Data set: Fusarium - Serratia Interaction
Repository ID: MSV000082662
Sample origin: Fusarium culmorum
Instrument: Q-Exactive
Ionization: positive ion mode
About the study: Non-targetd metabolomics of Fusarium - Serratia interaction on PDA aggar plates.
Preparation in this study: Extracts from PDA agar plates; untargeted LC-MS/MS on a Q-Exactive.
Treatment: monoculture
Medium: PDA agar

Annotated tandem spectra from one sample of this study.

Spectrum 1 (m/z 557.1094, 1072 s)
20-100%: [255.0289, 272.0680 [C15H12O5+•], 285.0394 [C15H9O6+], 286.0472 [C15H10O6+•], 525.0815 [C29H17O10+ loss of CH4O], 526.0917 [C29H18O10+•], 539.0976 [C30H19O10+ loss of H2O], 557.1083 [C30H21O11+ precursor]]
5-20%: [257.0446 [C14H9O5+], 496.0803 [C28H16O9+•], 510.0502, 511.1000 [C29H19O9+ loss of CH2O2], 513.1205 [C29H21O9+ loss of CO2], 524.0760]
0-5%: [243.0659 [C14H11O4+], 273.0754 [C15H13O5+], 285.0723, 469.0927 [C27H17O8+ loss of C3H4O3], 470.0993, 497.0879 [C28H17O9+ loss of C2H4O2], 509.0879 [C29H17O9+ loss of CH4O2]]
Ion C30H21O11+, likely [M+H]+ of C30H20O11; structure open. Estimated probability 0.98.

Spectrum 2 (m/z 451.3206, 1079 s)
20-100%: [451.3213 [C30H43O3+ precursor]]
5-20%: [81.0701 [C6H9+], 83.0857 [C6H11+], 95.0855 [C7H11+], 109.1016 [C8H13+], 121.1012 [C9H13+], 123.1171 [C9H15+], 163.1487 [C12H19+], 183.1171 [C14H15+], 195.1172 [C15H15+], 197.1327 [C15H17+], 207.1171 [C16H15+], 209.1330 [C16H17+], 235.1483 [C18H19+], 249.1649 [C19H21+], 261.1641 [C20H21+], 263.1440 [C19H19O+], 263.1793 [C20H23+], 265.1596 [C19H21O+], 267.2110 [C20H27+], 277.1590 [C20H21O+], 313.1801 [C20H25O3+], 327.1957 [C21H27O3+], 333.2581 [C25H33+], 395.2589 [C26H35O3+ loss of C4H8], 403.2984 [C29H39O+ loss of CH4O2], 415.3003 [C30H39O+ loss of 2 H2O], 421.3105 [C29H41O2+ loss of CH2O], 433.3111 [C30H41O2+ loss of H2O]]
0-5%: [107.0858 [C8H11+], 169.1017 [C13H13+], 171.1173 [C13H15+], 279.1749 [C20H23O+], 291.1750 [C21H23O+], 295.1696 [C20H23O2+], 307.1697 [C21H23O2+]]
The ion is C30H43O3+. Estimated probability 0.99.

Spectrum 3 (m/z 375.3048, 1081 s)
20-100%: [223.1483 [C17H19+], 249.1638 [C19H21+], 251.1795 [C19H23+], 375.3048 [C28H39+ precursor]]
5-20%: [83.0857 [C6H11+], 157.1013 [C12H13+], 193.1010 [C15H13+], 195.1168 [C15H15+], 207.1170 [C16H15+], 209.1328 [C16H17+], 221.1326 [C17H17+], 235.1484 [C18H19+], 250.1716 [C19H22+•], 263.1794 [C20H23+], 277.1954 [C21H25+ loss of C7H14], 295.2056, 305.2268 [C23H29+ loss of C5H10]]
0-5%: [81.0701 [C6H9+], 95.0857 [C7H11+], 107.0857 [C8H11+], 109.1011 [C8H13+], 155.0851 [C12H11+], 169.1010 [C13H13+], 181.1014 [C14H13+], 183.1174 [C14H15+], 197.1328 [C15H17+], 208.1251, 211.1476 [C16H19+], 222.1415, 225.1633 [C17H21+], 234.1394, 237.1630 [C18H21+], 262.1721, 265.1948 [C20H25+], 291.2108 [C22H27+ loss of C6H12], 319.2408 [C24H31+ loss of C4H8]]
The ion is C28H39+. Estimated probability 0.93.

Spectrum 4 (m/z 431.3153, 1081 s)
20-100%: [413.3057 [C27H41O3+ loss of H2O], 431.3159 [C27H43O4+ precursor]]
5-20%: [83.0858 [C6H11+], 95.0854 [C7H11+], 107.0855 [C8H11+], 253.1590, 271.1681 [C18H23O2+], 327.2678 [C23H35O+], 371.2952 [C25H39O2+ loss of C2H4O2], 395.2948 [C27H39O2+ loss of 2 H2O]]
0-5%: [93.0700 [C7H9+], 109.1011 [C8H13+], 119.0856 [C9H11+], 121.1011 [C9H13+], 123.1165 [C9H15+], 125.1327 [C9H17+], 133.1007 [C10H13+], 135.1172 [C10H15+], 145.1014 [C11H13+], 147.1173 [C11H15+], 155.0858 [C12H11+], 161.0967 [C11H13O+], 169.1020 [C13H13+], 171.1158, 183.1172 [C14H15+], 195.1168 [C15H15+], 197.1325 [C15H17+], 201.1637 [C15H21+], 209.1323 [C16H17+], 225.1633 [C17H21+], 289.1797 [C18H25O3+], 333.2558, 353.2874, 367.3020 [C26H39O+ loss of CH2O2 + H2O], 369.3196]
The ion is C27H43O4+. Estimated probability 0.97.

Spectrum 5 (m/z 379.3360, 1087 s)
20-100%: [81.0701 [C6H9+], 83.0857 [C6H11+], 95.0855 [C7H11+], 107.0856 [C8H11+], 109.1013 [C8H13+], 125.1325 [C9H17+], 133.1012 [C10H13+], 145.1013 [C11H13+], 147.1168 [C11H15+], 159.1170 [C12H15+], 199.1481 [C15H19+], 253.1951 [C19H25+], 379.3361 [C28H43+ precursor]]
5-20%: [93.0700 [C7H9+], 105.0700 [C8H9+], 117.0700 [C9H9+], 119.0855 [C9H11+], 121.1012 [C9H13+], 123.1168 [C9H15+], 131.0856 [C10H11+], 135.1168 [C10H15+], 143.0855 [C11H11+], 149.1326 [C11H17+], 157.1014 [C12H13+], 161.1326 [C12H17+], 163.1482 [C12H19+], 171.1167 [C13H15+], 173.1324 [C13H17+], 185.1324 [C14H17+], 187.1481 [C14H19+], 201.1637 [C15H21+], 213.1639 [C16H21+], 225.1640 [C17H21+], 239.1793 [C18H23+], 295.2414 [C22H31+ loss of C6H12], 309.2571 [C23H33+ loss of C5H10]]
The ion is C28H43+. Likely class: Steroids and steroid derivatives. Estimated probability 0.92.
